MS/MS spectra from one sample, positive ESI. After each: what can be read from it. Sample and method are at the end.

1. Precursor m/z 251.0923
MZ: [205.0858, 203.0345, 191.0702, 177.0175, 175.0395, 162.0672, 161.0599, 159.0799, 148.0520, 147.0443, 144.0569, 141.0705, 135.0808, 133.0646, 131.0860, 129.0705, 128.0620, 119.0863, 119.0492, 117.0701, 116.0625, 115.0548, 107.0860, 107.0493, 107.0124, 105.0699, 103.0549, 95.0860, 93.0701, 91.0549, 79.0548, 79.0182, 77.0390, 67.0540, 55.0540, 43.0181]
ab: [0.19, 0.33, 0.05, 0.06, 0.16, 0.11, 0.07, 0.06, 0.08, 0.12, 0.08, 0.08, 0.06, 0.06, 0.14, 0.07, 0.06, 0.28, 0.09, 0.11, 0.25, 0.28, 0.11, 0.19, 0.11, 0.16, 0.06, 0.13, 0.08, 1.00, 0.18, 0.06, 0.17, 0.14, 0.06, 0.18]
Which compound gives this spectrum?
Best structure, with high confidence: Citrinin, CC1=C2C(=COC(C)C2C)C(O)=C(C(=O)O)C1=O (C13H14O5, [M+H]+). (p = 0.99). tR 157 s.
Peak formulas, by exact mass: 43.0181 = C2H3O+; 55.0540 = C4H7+ loss of C9H8O5; 67.0540 = C5H7+ loss of C8H8O5; 77.0390 = C6H5+ loss of C7H10O5; 79.0182 = C5H3O+ loss of C8H12O4; 79.0548 = C6H7+ loss of C7H8O5; 91.0549 = C7H7+ loss of C6H8O5; 93.0701 = C7H9+ loss of C6H6O5; 95.0860 = C7H11+ loss of C6H4O5; 103.0549 = C8H7+ loss of C5H8O5; 105.0699 = C8H9+ loss of C5H6O5; 107.0493 = C7H7O+ loss of C6H8O4; 107.0860 = C8H11+ loss of C5H4O5; 115.0548 = C9H7+ loss of C4H8O5; 117.0701 = C9H9+ loss of C4H6O5; 119.0492 = C8H7O+ loss of C5H8O4; 119.0863 = C9H11+ loss of C4H4O5; 129.0705 = C10H9+ loss of C3H6O5; 131.0860 = C10H11+ loss of C3H4O5; 133.0646 = C9H9O+ loss of C4H6O4; 135.0808 = C9H11O+ loss of C4H4O4; 141.0705 = C11H9+ loss of C2H6O5; 147.0443 = C9H7O2+ loss of C4H8O3; 159.0799 = C11H11O+ loss of C2H4O4; 161.0599 = C10H9O2+ loss of C3H6O3; 175.0395 = C10H7O3+ loss of C3H8O2; 177.0175 = C9H5O4+ loss of C4H10O; 191.0702 = C11H11O3+ loss of C2H4O2; 203.0345 = C11H7O4+ loss of C2H8O; 205.0858 = C12H13O3+ loss of CH2O2
Structure candidates for C13H14O5 [M+H]+, most likely first: Citrinin, CC1=C2C(=COC(C)C2C)C(O)=C(C(=O)O)C1=O, p=99%; other, p=1%

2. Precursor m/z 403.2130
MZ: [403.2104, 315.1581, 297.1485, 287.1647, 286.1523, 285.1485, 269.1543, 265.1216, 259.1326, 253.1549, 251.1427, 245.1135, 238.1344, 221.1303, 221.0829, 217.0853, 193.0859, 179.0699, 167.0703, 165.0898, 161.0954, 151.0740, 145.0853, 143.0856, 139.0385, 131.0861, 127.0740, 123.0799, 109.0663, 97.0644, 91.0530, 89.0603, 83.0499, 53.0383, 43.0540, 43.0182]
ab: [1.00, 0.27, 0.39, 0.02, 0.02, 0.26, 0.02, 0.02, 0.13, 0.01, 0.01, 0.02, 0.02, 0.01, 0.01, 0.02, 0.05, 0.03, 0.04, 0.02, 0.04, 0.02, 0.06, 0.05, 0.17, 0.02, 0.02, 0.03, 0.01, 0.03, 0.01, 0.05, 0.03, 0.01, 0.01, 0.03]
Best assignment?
Composition C23H31O6+; not identified further. (p = 1.00). tR 157 s.
Peak formulas, by exact mass: 43.0182 = C2H3O+; 83.0499 = C5H7O+; 97.0644 = C6H9O+; 123.0799 = C8H11O+; 127.0740 = C7H11O2+; 131.0861 = C10H11+; 139.0385 = C7H7O3+; 143.0856 = C11H11+; 145.0853 = C7H13O3+; 151.0740 = C9H11O2+; 161.0954 = C11H13O+; 165.0898 = C10H13O2+; 167.0703 = C9H11O3+; 179.0699 = C10H11O3+; 193.0859 = C11H13O3+; 217.0853 = C13H13O3+ loss of C10H18O3; 259.1326 = C16H19O3+ loss of C7H12O3; 269.1543 = C18H21O2+ loss of C5H10O4; 285.1485 = C18H21O3+ loss of C5H10O3; 287.1647 = C18H23O3+ loss of C5H8O3; 297.1485 = C19H21O3+ loss of C4H10O3; 315.1581 = C19H23O4+ loss of C4H8O2; 403.2104 = precursor

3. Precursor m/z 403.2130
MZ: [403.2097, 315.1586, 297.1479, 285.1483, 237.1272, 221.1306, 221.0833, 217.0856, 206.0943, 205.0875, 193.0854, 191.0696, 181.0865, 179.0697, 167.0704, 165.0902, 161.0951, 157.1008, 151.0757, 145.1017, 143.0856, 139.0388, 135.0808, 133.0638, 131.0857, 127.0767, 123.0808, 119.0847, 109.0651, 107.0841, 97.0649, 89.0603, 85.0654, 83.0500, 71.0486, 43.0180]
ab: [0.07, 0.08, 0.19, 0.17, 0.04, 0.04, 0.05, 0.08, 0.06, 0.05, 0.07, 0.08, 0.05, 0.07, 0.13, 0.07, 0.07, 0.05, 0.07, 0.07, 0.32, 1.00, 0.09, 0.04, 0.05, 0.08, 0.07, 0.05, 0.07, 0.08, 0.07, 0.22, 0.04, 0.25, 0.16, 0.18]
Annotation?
Composition C23H31O6+; not identified further. (p = 1.00). tR 157 s.
Peak formulas, by exact mass: 43.0180 = C2H3O+; 71.0486 = C4H7O+; 83.0500 = C5H7O+; 85.0654 = C5H9O+; 97.0649 = C6H9O+; 107.0841 = C8H11+; 109.0651 = C7H9O+; 119.0847 = C9H11+; 123.0808 = C8H11O+; 127.0767 = C7H11O2+; 131.0857 = C10H11+; 133.0638 = C9H9O+; 135.0808 = C9H11O+; 139.0388 = C7H7O3+; 143.0856 = C11H11+; 145.1017 = C11H13+; 151.0757 = C9H11O2+; 157.1008 = C12H13+; 161.0951 = C11H13O+; 165.0902 = C10H13O2+; 167.0704 = C9H11O3+; 179.0697 = C10H11O3+; 181.0865 = C10H13O3+; 191.0696 = C11H11O3+; 193.0854 = C11H13O3+; 205.0875 = C12H13O3+ loss of C11H18O3; 217.0856 = C13H13O3+ loss of C10H18O3; 221.1306 = C17H17+ loss of C6H14O6; 237.1272 = C17H17O+ loss of C6H14O5; 285.1483 = C18H21O3+ loss of C5H10O3; 297.1479 = C19H21O3+ loss of C4H10O3; 315.1586 = C19H23O4+ loss of C4H8O2; 403.2097 = precursor

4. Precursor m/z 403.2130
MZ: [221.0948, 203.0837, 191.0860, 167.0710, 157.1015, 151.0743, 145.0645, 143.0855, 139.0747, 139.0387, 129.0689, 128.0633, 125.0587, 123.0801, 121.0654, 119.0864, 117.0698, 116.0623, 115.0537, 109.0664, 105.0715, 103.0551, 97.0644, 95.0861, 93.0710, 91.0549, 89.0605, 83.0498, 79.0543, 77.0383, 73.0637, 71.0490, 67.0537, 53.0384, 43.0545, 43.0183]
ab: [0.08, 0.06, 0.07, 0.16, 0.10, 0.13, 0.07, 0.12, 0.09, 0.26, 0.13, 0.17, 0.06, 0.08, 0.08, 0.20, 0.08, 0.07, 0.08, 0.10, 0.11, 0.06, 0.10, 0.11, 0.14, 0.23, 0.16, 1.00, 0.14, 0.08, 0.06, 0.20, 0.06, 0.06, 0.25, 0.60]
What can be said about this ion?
Composition C23H31O6+; not identified further. (p = 1.00). tR 157 s.
Peak formulas, by exact mass: 43.0183 = C2H3O+; 43.0545 = C3H7+; 53.0384 = C4H5+; 67.0537 = C5H7+; 71.0490 = C4H7O+; 73.0637 = C4H9O+; 77.0383 = C6H5+; 79.0543 = C6H7+; 83.0498 = C5H7O+; 91.0549 = C7H7+; 93.0710 = C7H9+; 95.0861 = C7H11+; 97.0644 = C6H9O+; 103.0551 = C8H7+; 115.0537 = C9H7+; 117.0698 = C9H9+; 119.0864 = C9H11+; 121.0654 = C8H9O+; 123.0801 = C8H11O+; 125.0587 = C7H9O2+; 129.0689 = C10H9+; 139.0387 = C7H7O3+; 139.0747 = C8H11O2+; 143.0855 = C11H11+; 145.0645 = C10H9O+; 151.0743 = C9H11O2+; 157.1015 = C12H13+; 167.0710 = C9H11O3+; 191.0860 = C15H11+; 203.0837 = C16H11+; 221.0948 = C16H13O+ loss of C7H18O5

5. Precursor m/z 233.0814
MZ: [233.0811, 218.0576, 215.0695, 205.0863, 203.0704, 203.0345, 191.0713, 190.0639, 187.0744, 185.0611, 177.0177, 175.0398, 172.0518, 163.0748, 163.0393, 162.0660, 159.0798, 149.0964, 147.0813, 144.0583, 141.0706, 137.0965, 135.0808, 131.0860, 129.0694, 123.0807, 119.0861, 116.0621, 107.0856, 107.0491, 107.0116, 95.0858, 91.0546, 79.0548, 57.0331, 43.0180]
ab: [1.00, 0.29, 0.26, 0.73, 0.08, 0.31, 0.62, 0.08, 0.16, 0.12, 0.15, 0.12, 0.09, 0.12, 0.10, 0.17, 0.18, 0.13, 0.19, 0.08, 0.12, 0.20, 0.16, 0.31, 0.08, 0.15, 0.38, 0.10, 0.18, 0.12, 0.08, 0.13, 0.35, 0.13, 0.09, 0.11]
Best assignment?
Level 3: related to the [M+H]+ ion of Citrinin, CC1=C2C(=COC(C)C2C)C(O)=C(C(=O)O)C1=O, with -H2O (-18.0106 Da). Ion formula C13H13O4+. Suggests water lost: an anhydro form, or an in-source dehydration ion of the same compound. tR 158 s.
Peak formulas, by exact mass: 79.0548 = C6H7+ loss of C7H6O4; 91.0546 = C7H7+ loss of C6H6O4; 107.0491 = C7H7O+ loss of C6H6O3; 119.0861 = C9H11+ loss of C4H2O4; 129.0694 = C10H9+ loss of C3H4O4; 131.0860 = C10H11+ loss of C3H2O4; 135.0808 = C9H11O+ loss of C4H2O3; 141.0706 = C11H9+ loss of C2H4O4; 147.0813 = C10H11O+ loss of C3H2O3; 149.0964 = C10H13O+ loss of C3O3; 159.0798 = C11H11O+ loss of C2H2O3; 163.0393 = C9H7O3+ loss of C4H6O; 163.0748 = C10H11O2+ loss of C3H2O2; 175.0398 = C10H7O3+ loss of C3H6O; 177.0177 = C9H5O4+ loss of C4H8; 185.0611 = C12H9O2+ loss of CH4O2; 187.0744 = C12H11O2+ loss of CH2O2; 191.0713 = C11H11O3+ loss of C2H2O; 203.0345 = C11H7O4+ loss of C2H6; 203.0704 = C12H11O3+ loss of CH2O; 205.0863 = C12H13O3+ loss of CO; 215.0695 = C13H11O3+ loss of H2O; 233.0811 = precursor

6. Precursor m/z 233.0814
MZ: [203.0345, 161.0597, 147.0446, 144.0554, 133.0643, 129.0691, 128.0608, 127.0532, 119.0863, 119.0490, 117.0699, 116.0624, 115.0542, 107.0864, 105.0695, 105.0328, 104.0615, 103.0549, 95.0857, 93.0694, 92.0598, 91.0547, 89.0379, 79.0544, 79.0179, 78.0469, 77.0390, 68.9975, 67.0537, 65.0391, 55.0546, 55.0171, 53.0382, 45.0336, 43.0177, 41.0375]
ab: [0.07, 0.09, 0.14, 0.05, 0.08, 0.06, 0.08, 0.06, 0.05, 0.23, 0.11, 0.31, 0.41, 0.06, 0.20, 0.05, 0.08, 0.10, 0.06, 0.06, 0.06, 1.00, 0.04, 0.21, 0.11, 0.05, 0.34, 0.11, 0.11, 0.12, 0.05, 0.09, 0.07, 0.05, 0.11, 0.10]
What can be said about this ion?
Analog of Citrinin (CC1=c2c(C)c(O)c(C(=O)O)c(O)c2=COC1C); mass difference -18.0106, -H2O. That gives C13H13O4+. Likely change: water lost: an anhydro form, or an in-source dehydration ion of the same compound. The link is tentative. tR 158 s.
Peak formulas, by exact mass: 65.0391 = C5H5+ loss of C8H8O4; 67.0537 = C5H7+ loss of C8H6O4; 68.9975 = C3HO2+ loss of C10H12O2; 77.0390 = C6H5+ loss of C7H8O4; 79.0179 = C5H3O+ loss of C8H10O3; 79.0544 = C6H7+ loss of C7H6O4; 89.0379 = C7H5+ loss of C6H8O4; 91.0547 = C7H7+ loss of C6H6O4; 93.0694 = C7H9+ loss of C6H4O4; 103.0549 = C8H7+ loss of C5H6O4; 105.0328 = C7H5O+ loss of C6H8O3; 105.0695 = C8H9+ loss of C5H4O4; 115.0542 = C9H7+ loss of C4H6O4; 117.0699 = C9H9+ loss of C4H4O4; 119.0490 = C8H7O+ loss of C5H6O3; 119.0863 = C9H11+ loss of C4H2O4; 127.0532 = C10H7+ loss of C3H6O4; 129.0691 = C10H9+ loss of C3H4O4; 133.0643 = C9H9O+ loss of C4H4O3; 147.0446 = C9H7O2+ loss of C4H6O2; 161.0597 = C10H9O2+ loss of C3H4O2; 203.0345 = C11H7O4+ loss of C2H6

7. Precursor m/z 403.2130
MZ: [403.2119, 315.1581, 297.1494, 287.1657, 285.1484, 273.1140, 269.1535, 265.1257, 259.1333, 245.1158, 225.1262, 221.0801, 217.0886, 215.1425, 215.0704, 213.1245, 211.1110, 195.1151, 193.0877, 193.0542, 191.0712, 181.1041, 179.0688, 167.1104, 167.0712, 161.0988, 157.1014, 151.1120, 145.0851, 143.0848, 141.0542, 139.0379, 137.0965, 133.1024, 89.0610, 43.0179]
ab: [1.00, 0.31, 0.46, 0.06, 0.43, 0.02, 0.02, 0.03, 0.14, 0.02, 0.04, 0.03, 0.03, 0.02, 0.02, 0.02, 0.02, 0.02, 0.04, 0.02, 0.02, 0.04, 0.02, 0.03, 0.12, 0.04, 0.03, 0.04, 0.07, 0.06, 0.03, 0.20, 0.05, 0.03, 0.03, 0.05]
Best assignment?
Composition C23H31O6+; not identified further. (p = 1.00). tR 159 s.
Peak formulas, by exact mass: 43.0179 = C2H3O+; 133.1024 = C10H13+; 137.0965 = C9H13O+; 139.0379 = C7H7O3+; 141.0542 = C7H9O3+; 143.0848 = C11H11+; 145.0851 = C7H13O3+; 151.1120 = C10H15O+; 157.1014 = C12H13+; 167.0712 = C9H11O3+; 179.0688 = C10H11O3+; 191.0712 = C11H11O3+; 195.1151 = C15H15+; 211.1110 = C15H15O+ loss of C8H16O5; 213.1245 = C15H17O+ loss of C8H14O5; 215.0704 = C13H11O3+ loss of C10H20O3; 221.0801 = C12H13O4+ loss of C11H18O2; 225.1262 = C16H17O+ loss of C7H14O5; 245.1158 = C15H17O3+ loss of C8H14O3; 259.1333 = C16H19O3+ loss of C7H12O3; 269.1535 = C18H21O2+ loss of C5H10O4; 273.1140 = C16H17O4+ loss of C7H14O2; 285.1484 = C18H21O3+ loss of C5H10O3; 287.1657 = C18H23O3+ loss of C5H8O3; 297.1494 = C19H21O3+ loss of C4H10O3; 315.1581 = C19H23O4+ loss of C4H8O2; 403.2119 = precursor

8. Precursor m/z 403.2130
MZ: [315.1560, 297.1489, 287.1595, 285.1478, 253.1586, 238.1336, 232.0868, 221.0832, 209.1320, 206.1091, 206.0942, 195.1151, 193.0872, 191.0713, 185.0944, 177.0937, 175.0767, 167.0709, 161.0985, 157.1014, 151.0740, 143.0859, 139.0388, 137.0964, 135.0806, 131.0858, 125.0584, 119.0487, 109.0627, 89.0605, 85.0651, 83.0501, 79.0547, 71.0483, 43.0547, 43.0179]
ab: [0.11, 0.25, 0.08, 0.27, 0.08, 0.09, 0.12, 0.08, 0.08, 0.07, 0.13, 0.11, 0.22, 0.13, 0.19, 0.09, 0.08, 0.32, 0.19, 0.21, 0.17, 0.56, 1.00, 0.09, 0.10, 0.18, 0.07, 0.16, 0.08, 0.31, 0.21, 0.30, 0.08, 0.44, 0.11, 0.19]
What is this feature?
Composition C23H31O6+; not identified further. (p = 1.00). tR 159 s.
Peak formulas, by exact mass: 43.0179 = C2H3O+; 43.0547 = C3H7+; 71.0483 = C4H7O+; 79.0547 = C6H7+; 83.0501 = C5H7O+; 85.0651 = C5H9O+; 109.0627 = C7H9O+; 119.0487 = C8H7O+; 125.0584 = C7H9O2+; 131.0858 = C10H11+; 135.0806 = C9H11O+; 137.0964 = C9H13O+; 139.0388 = C7H7O3+; 143.0859 = C11H11+; 151.0740 = C9H11O2+; 157.1014 = C12H13+; 167.0709 = C9H11O3+; 175.0767 = C11H11O2+; 185.0944 = C13H13O+; 191.0713 = C11H11O3+; 193.0872 = C11H13O3+; 195.1151 = C15H15+; 209.1320 = C16H17+ loss of C7H14O6; 253.1586 = C18H21O+ loss of C5H10O5; 285.1478 = C18H21O3+ loss of C5H10O3; 297.1489 = C19H21O3+ loss of C4H10O3; 315.1560 = C19H23O4+ loss of C4H8O2

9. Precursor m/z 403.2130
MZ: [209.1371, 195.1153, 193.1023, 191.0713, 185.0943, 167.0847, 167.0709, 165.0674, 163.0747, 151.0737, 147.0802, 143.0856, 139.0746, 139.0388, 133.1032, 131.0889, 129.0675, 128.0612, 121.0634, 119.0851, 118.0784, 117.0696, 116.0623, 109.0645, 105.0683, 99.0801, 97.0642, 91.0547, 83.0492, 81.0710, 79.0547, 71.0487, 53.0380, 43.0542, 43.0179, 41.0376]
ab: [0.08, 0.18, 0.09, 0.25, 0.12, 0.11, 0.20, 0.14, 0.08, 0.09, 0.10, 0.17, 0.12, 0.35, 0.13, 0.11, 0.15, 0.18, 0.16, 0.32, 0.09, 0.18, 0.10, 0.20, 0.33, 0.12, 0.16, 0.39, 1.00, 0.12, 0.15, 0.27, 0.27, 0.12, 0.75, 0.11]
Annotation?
Composition C23H31O6+; not identified further. (p = 1.00). tR 159 s.
Peak formulas, by exact mass: 41.0376 = C3H5+; 43.0179 = C2H3O+; 43.0542 = C3H7+; 53.0380 = C4H5+; 71.0487 = C4H7O+; 79.0547 = C6H7+; 81.0710 = C6H9+; 83.0492 = C5H7O+; 91.0547 = C7H7+; 97.0642 = C6H9O+; 99.0801 = C6H11O+; 105.0683 = C8H9+; 109.0645 = C7H9O+; 117.0696 = C9H9+; 119.0851 = C9H11+; 121.0634 = C8H9O+; 139.0388 = C7H7O3+; 139.0746 = C8H11O2+; 143.0856 = C11H11+; 147.0802 = C10H11O+; 151.0737 = C9H11O2+; 163.0747 = C10H11O2+; 167.0709 = C9H11O3+; 167.0847 = C13H11+; 185.0943 = C13H13O+; 191.0713 = C11H11O3+; 193.1023 = C15H13+; 195.1153 = C15H15+; 209.1371 = C9H21O5+ loss of C14H10O

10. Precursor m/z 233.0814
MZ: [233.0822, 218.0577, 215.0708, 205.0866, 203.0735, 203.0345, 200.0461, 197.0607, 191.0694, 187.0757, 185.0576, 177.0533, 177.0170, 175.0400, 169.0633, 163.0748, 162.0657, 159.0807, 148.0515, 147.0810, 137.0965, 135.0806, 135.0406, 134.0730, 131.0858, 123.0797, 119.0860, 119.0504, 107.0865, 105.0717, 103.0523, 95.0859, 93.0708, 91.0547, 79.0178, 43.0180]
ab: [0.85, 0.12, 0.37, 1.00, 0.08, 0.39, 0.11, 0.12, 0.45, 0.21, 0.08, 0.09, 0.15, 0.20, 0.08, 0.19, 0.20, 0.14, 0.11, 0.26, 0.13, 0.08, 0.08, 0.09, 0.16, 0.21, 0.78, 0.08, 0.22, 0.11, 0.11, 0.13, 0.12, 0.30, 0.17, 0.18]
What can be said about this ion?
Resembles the [M+H]+ spectrum of Citrinin (CC1=C2C(=COC(C)C2C)C(O)=C(C(=O)O)C1=O, m/z 251.0914); the precursor differs by -H2O. That gives C13H13O4+. Likely change: water lost: an anhydro form, or an in-source dehydration ion of the same compound. The link is tentative. tR 160 s.
Peak formulas, by exact mass: 79.0178 = C5H3O+ loss of C8H10O3; 91.0547 = C7H7+ loss of C6H6O4; 93.0708 = C7H9+ loss of C6H4O4; 103.0523 = C8H7+ loss of C5H6O4; 119.0504 = C8H7O+ loss of C5H6O3; 119.0860 = C9H11+ loss of C4H2O4; 131.0858 = C10H11+ loss of C3H2O4; 135.0806 = C9H11O+ loss of C4H2O3; 147.0810 = C10H11O+ loss of C3H2O3; 159.0807 = C11H11O+ loss of C2H2O3; 163.0748 = C10H11O2+ loss of C3H2O2; 169.0633 = C12H9O+ loss of CH2O2 + H2O; 175.0400 = C10H7O3+ loss of C3H6O; 177.0170 = C9H5O4+ loss of C4H8; 185.0576 = C12H9O2+ loss of CH4O2; 187.0757 = C12H11O2+ loss of CH2O2; 191.0694 = C11H11O3+ loss of C2H2O; 197.0607 = C13H9O2+ loss of 2 H2O; 203.0345 = C11H7O4+ loss of C2H6; 205.0866 = C12H13O3+ loss of CO; 215.0708 = C13H11O3+ loss of H2O; 233.0822 = precursor

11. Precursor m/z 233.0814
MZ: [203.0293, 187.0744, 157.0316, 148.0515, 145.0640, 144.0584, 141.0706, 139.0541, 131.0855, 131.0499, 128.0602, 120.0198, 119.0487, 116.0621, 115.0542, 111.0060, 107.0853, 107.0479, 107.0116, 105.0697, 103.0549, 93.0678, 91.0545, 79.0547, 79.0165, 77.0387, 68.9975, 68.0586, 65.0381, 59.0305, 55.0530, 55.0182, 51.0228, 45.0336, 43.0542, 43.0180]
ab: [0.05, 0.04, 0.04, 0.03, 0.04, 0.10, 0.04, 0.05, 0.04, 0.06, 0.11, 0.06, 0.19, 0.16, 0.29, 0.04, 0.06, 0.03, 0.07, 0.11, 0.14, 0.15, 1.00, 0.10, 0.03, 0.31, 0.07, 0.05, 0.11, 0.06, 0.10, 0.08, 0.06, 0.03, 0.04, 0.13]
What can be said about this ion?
Best ion formula, uncertain: C13H13O4+. (p = 0.81). tR 160 s.
Peak formulas, by exact mass: 43.0180 = C2H3O+ loss of C11H10O3; 51.0228 = C4H3+ loss of C9H10O4; 55.0182 = C3H3O+ loss of C10H10O3; 55.0530 = C4H7+ loss of C9H6O4; 65.0381 = C5H5+ loss of C8H8O4; 68.9975 = C3HO2+ loss of C10H12O2; 77.0387 = C6H5+ loss of C7H8O4; 79.0547 = C6H7+ loss of C7H6O4; 91.0545 = C7H7+ loss of C6H6O4; 93.0678 = C7H9+ loss of C6H4O4; 103.0549 = C8H7+ loss of C5H6O4; 105.0697 = C8H9+ loss of C5H4O4; 115.0542 = C9H7+ loss of C4H6O4; 119.0487 = C8H7O+ loss of C5H6O3; 131.0499 = C9H7O+ loss of C4H6O3; 131.0855 = C10H11+ loss of C3H2O4; 139.0541 = C11H7+ loss of C2H6O4; 187.0744 = C12H11O2+ loss of CH2O2

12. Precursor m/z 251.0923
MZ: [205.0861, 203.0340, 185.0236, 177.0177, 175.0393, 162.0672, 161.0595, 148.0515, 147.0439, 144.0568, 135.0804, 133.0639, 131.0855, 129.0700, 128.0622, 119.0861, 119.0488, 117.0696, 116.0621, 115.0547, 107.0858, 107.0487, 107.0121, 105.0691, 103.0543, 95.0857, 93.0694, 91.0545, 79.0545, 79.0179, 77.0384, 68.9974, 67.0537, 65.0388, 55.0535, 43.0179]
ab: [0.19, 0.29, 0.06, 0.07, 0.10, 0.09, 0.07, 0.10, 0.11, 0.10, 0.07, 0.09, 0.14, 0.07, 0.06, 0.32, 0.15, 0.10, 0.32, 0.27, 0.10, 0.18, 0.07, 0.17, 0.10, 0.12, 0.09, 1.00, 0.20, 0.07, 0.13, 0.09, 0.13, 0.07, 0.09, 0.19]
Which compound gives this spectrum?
Composition C13H15O5+; not identified further. (p = 0.99). tR 161 s.
Peak formulas, by exact mass: 43.0179 = C2H3O+; 55.0535 = C4H7+ loss of C9H8O5; 65.0388 = C5H5+ loss of C8H10O5; 67.0537 = C5H7+ loss of C8H8O5; 68.9974 = C3HO2+ loss of C10H14O3; 77.0384 = C6H5+ loss of C7H10O5; 79.0179 = C5H3O+ loss of C8H12O4; 79.0545 = C6H7+ loss of C7H8O5; 91.0545 = C7H7+ loss of C6H8O5; 93.0694 = C7H9+ loss of C6H6O5; 95.0857 = C7H11+ loss of C6H4O5; 103.0543 = C8H7+ loss of C5H8O5; 105.0691 = C8H9+ loss of C5H6O5; 107.0487 = C7H7O+ loss of C6H8O4; 107.0858 = C8H11+ loss of C5H4O5; 115.0547 = C9H7+ loss of C4H8O5; 117.0696 = C9H9+ loss of C4H6O5; 119.0488 = C8H7O+ loss of C5H8O4; 119.0861 = C9H11+ loss of C4H4O5; 129.0700 = C10H9+ loss of C3H6O5; 131.0855 = C10H11+ loss of C3H4O5; 133.0639 = C9H9O+ loss of C4H6O4; 135.0804 = C9H11O+ loss of C4H4O4; 147.0439 = C9H7O2+ loss of C4H8O3; 161.0595 = C10H9O2+ loss of C3H6O3; 175.0393 = C10H7O3+ loss of C3H8O2; 177.0177 = C9H5O4+ loss of C4H10O; 203.0340 = C11H7O4+ loss of C2H8O; 205.0861 = C12H13O3+ loss of CH2O2

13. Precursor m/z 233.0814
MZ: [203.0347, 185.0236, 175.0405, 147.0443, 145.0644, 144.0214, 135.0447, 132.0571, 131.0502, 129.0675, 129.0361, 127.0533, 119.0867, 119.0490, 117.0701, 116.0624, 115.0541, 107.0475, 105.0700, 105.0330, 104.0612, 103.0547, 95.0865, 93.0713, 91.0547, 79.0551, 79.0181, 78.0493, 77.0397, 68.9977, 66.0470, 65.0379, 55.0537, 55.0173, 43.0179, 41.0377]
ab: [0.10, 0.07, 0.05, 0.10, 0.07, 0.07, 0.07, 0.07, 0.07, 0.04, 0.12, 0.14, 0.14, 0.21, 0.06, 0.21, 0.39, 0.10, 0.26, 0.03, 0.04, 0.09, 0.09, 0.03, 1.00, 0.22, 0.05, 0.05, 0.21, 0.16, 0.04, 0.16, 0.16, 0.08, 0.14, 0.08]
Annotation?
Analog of Citrinin (CC1=c2c(C)c(O)c(C(=O)O)c(O)c2=COC1C); mass difference -18.0106, -H2O. Ion formula C13H13O4+. The scaffold is a hypothesis. tR 162 s.
Peak formulas, by exact mass: 65.0379 = C5H5+ loss of C8H8O4; 68.9977 = C3HO2+ loss of C10H12O2; 77.0397 = C6H5+ loss of C7H8O4; 79.0181 = C5H3O+ loss of C8H10O3; 79.0551 = C6H7+ loss of C7H6O4; 91.0547 = C7H7+ loss of C6H6O4; 93.0713 = C7H9+ loss of C6H4O4; 103.0547 = C8H7+ loss of C5H6O4; 105.0330 = C7H5O+ loss of C6H8O3; 105.0700 = C8H9+ loss of C5H4O4; 107.0475 = C7H7O+ loss of C6H6O3; 115.0541 = C9H7+ loss of C4H6O4; 117.0701 = C9H9+ loss of C4H4O4; 119.0490 = C8H7O+ loss of C5H6O3; 119.0867 = C9H11+ loss of C4H2O4; 127.0533 = C10H7+ loss of C3H6O4; 131.0502 = C9H7O+ loss of C4H6O3; 135.0447 = C8H7O2+ loss of C5H6O2; 145.0644 = C10H9O+ loss of C3H4O3; 147.0443 = C9H7O2+ loss of C4H6O2; 175.0405 = C10H7O3+ loss of C3H6O; 203.0347 = C11H7O4+ loss of C2H6

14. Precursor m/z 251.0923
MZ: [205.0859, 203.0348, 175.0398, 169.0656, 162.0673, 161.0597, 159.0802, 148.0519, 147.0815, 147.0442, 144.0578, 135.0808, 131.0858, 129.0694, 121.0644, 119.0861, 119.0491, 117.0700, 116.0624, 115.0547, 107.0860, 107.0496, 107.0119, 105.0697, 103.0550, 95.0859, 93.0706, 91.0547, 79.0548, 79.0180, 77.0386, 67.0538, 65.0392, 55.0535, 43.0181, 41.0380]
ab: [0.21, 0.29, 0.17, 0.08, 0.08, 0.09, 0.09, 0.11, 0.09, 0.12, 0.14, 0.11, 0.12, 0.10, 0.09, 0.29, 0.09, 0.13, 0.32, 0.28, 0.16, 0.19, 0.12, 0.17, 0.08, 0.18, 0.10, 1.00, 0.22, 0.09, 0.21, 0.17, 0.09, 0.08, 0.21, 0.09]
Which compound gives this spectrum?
Composition C13H15O5+; not identified further. (p = 0.99). tR 163 s.
Peak formulas, by exact mass: 41.0380 = C3H5+; 43.0181 = C2H3O+; 55.0535 = C4H7+ loss of C9H8O5; 65.0392 = C5H5+ loss of C8H10O5; 67.0538 = C5H7+ loss of C8H8O5; 77.0386 = C6H5+ loss of C7H10O5; 79.0180 = C5H3O+ loss of C8H12O4; 79.0548 = C6H7+ loss of C7H8O5; 91.0547 = C7H7+ loss of C6H8O5; 93.0706 = C7H9+ loss of C6H6O5; 95.0859 = C7H11+ loss of C6H4O5; 103.0550 = C8H7+ loss of C5H8O5; 105.0697 = C8H9+ loss of C5H6O5; 107.0496 = C7H7O+ loss of C6H8O4; 107.0860 = C8H11+ loss of C5H4O5; 115.0547 = C9H7+ loss of C4H8O5; 117.0700 = C9H9+ loss of C4H6O5; 119.0491 = C8H7O+ loss of C5H8O4; 119.0861 = C9H11+ loss of C4H4O5; 121.0644 = C8H9O+ loss of C5H6O4; 129.0694 = C10H9+ loss of C3H6O5; 131.0858 = C10H11+ loss of C3H4O5; 135.0808 = C9H11O+ loss of C4H4O4; 147.0442 = C9H7O2+ loss of C4H8O3; 147.0815 = C10H11O+ loss of C3H4O4; 159.0802 = C11H11O+ loss of C2H4O4; 161.0597 = C10H9O2+ loss of C3H6O3; 169.0656 = C12H9O+ loss of CH6O4; 175.0398 = C10H7O3+ loss of C3H8O2; 203.0348 = C11H7O4+ loss of C2H8O; 205.0859 = C12H13O3+ loss of CH2O2

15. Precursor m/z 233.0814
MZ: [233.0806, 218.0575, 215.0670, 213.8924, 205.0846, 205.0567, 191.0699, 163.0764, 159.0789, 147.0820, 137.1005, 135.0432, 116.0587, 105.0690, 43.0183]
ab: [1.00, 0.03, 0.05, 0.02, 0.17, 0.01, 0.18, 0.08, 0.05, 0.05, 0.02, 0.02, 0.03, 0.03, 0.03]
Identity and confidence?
Best ion formula, uncertain: C13H13O4+. (p = 0.75). tR 164 s.
Peak formulas, by exact mass: 43.0183 = C2H3O+ loss of C11H10O3; 105.0690 = C8H9+ loss of C5H4O4; 135.0432 = C8H7O2+ loss of C5H6O2; 159.0789 = C11H11O+ loss of C2H2O3; 163.0764 = C10H11O2+ loss of C3H2O2; 191.0699 = C11H11O3+ loss of C2H2O; 205.0846 = C12H13O3+ loss of CO; 233.0806 = precursor
Structure candidates for C13H12O4 [M+H]+, most likely first: 6-acetyl-7-hydroxy-4,8-dimethyl-2H-chromen-2-one, CC(=O)c1cc2c(C)cc(=O)oc2c(C)c1O, p=23%; Teasperin, CC1CC(=O)C2=C1Oc1cc(O)cc(O)c1C2, p=10%; 1-(4-acetyl-5-methoxy-1-benzofuran-2-yl)ethanone, COc1ccc2oc(C(C)=O)cc2c1C(C)=O, p=5%; other, p=62%

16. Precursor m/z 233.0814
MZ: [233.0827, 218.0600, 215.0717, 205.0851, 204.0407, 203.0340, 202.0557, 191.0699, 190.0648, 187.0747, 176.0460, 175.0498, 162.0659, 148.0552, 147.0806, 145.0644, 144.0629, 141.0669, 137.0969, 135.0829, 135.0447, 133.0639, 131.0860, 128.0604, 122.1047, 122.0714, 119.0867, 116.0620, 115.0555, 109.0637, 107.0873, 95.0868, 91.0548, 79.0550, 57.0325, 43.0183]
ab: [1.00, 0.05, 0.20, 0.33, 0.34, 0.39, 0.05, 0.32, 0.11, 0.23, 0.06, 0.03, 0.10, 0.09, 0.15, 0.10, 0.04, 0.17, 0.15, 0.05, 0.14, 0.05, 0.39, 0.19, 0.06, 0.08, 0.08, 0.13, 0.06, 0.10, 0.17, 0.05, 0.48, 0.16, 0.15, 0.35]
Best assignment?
Composition C13H13O4+; not identified further. (p = 1.00). tR 164 s.
Peak formulas, by exact mass: 43.0183 = C2H3O+ loss of C11H10O3; 57.0325 = C3H5O+ loss of C10H8O3; 79.0550 = C6H7+ loss of C7H6O4; 91.0548 = C7H7+ loss of C6H6O4; 109.0637 = C7H9O+ loss of C6H4O3; 115.0555 = C9H7+ loss of C4H6O4; 119.0867 = C9H11+ loss of C4H2O4; 131.0860 = C10H11+ loss of C3H2O4; 133.0639 = C9H9O+ loss of C4H4O3; 135.0447 = C8H7O2+ loss of C5H6O2; 145.0644 = C10H9O+ loss of C3H4O3; 147.0806 = C10H11O+ loss of C3H2O3; 187.0747 = C12H11O2+ loss of CH2O2; 191.0699 = C11H11O3+ loss of C2H2O; 203.0340 = C11H7O4+ loss of C2H6; 205.0851 = C12H13O3+ loss of CO; 215.0717 = C13H11O3+ loss of H2O; 233.0827 = precursor

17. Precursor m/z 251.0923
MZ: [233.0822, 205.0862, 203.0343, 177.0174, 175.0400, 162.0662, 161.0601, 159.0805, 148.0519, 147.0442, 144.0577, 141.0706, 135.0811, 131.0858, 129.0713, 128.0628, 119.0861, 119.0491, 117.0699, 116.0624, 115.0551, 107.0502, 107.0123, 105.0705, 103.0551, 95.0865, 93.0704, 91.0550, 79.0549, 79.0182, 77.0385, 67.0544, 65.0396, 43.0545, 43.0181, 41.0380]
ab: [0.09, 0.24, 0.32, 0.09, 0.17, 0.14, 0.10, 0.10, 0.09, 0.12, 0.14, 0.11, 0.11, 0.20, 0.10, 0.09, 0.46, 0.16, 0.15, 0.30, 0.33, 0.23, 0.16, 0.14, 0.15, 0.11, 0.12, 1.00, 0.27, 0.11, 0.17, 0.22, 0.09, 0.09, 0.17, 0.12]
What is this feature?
Composition C13H15O5+; not identified further. (p = 0.99). tR 165 s.
Peak formulas, by exact mass: 41.0380 = C3H5+; 43.0181 = C2H3O+; 43.0545 = C3H7+; 65.0396 = C5H5+ loss of C8H10O5; 67.0544 = C5H7+ loss of C8H8O5; 77.0385 = C6H5+ loss of C7H10O5; 79.0182 = C5H3O+ loss of C8H12O4; 79.0549 = C6H7+ loss of C7H8O5; 91.0550 = C7H7+ loss of C6H8O5; 93.0704 = C7H9+ loss of C6H6O5; 95.0865 = C7H11+ loss of C6H4O5; 103.0551 = C8H7+ loss of C5H8O5; 105.0705 = C8H9+ loss of C5H6O5; 107.0502 = C7H7O+ loss of C6H8O4; 115.0551 = C9H7+ loss of C4H8O5; 117.0699 = C9H9+ loss of C4H6O5; 119.0491 = C8H7O+ loss of C5H8O4; 119.0861 = C9H11+ loss of C4H4O5; 129.0713 = C10H9+ loss of C3H6O5; 131.0858 = C10H11+ loss of C3H4O5; 135.0811 = C9H11O+ loss of C4H4O4; 141.0706 = C11H9+ loss of C2H6O5; 147.0442 = C9H7O2+ loss of C4H8O3; 159.0805 = C11H11O+ loss of C2H4O4; 161.0601 = C10H9O2+ loss of C3H6O3; 175.0400 = C10H7O3+ loss of C3H8O2; 177.0174 = C9H5O4+ loss of C4H10O; 203.0343 = C11H7O4+ loss of C2H8O; 205.0862 = C12H13O3+ loss of CH2O2; 233.0822 = C13H13O4+ loss of H2O

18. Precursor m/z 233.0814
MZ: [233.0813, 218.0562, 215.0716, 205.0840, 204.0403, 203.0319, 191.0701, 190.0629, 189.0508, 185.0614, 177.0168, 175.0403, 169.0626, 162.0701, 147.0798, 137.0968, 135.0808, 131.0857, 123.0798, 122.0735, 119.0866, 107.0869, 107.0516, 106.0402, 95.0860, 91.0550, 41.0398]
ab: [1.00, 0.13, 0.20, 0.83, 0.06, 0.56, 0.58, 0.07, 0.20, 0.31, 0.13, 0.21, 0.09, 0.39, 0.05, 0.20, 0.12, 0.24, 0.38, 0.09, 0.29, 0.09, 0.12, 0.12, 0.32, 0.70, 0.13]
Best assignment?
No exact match. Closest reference: Citrinin, CC1=C2C(=COC(C)C2C)C(O)=C(C(=O)O)C1=O ([M+H]+ 251.0914), shifted by -18.0106 (-H2O). Ion formula C13H13O4+. Treat the relationship as a lead only. tR 166 s.
Peak formulas, by exact mass: 91.0550 = C7H7+ loss of C6H6O4; 119.0866 = C9H11+ loss of C4H2O4; 131.0857 = C10H11+ loss of C3H2O4; 135.0808 = C9H11O+ loss of C4H2O3; 147.0798 = C10H11O+ loss of C3H2O3; 169.0626 = C12H9O+ loss of CH2O2 + H2O; 175.0403 = C10H7O3+ loss of C3H6O; 177.0168 = C9H5O4+ loss of C4H8; 191.0701 = C11H11O3+ loss of C2H2O; 203.0319 = C11H7O4+ loss of C2H6; 205.0840 = C12H13O3+ loss of CO; 215.0716 = C13H11O3+ loss of H2O; 233.0813 = precursor

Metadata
Species: Penicillium manginii
Instrument: 6545 Q-TOF LC/MS
Preparation in this study: Cultures grown 11 days at 25 C, extracted with methanol or diluted in acetonitrile, analysed by LC-MS on an Agilent 6545 Q-TOF.
Extract: diluted in acetonitrile
Time: 11 days
Genotype: wild type
Medium: CY90
Strain: 31230
Project: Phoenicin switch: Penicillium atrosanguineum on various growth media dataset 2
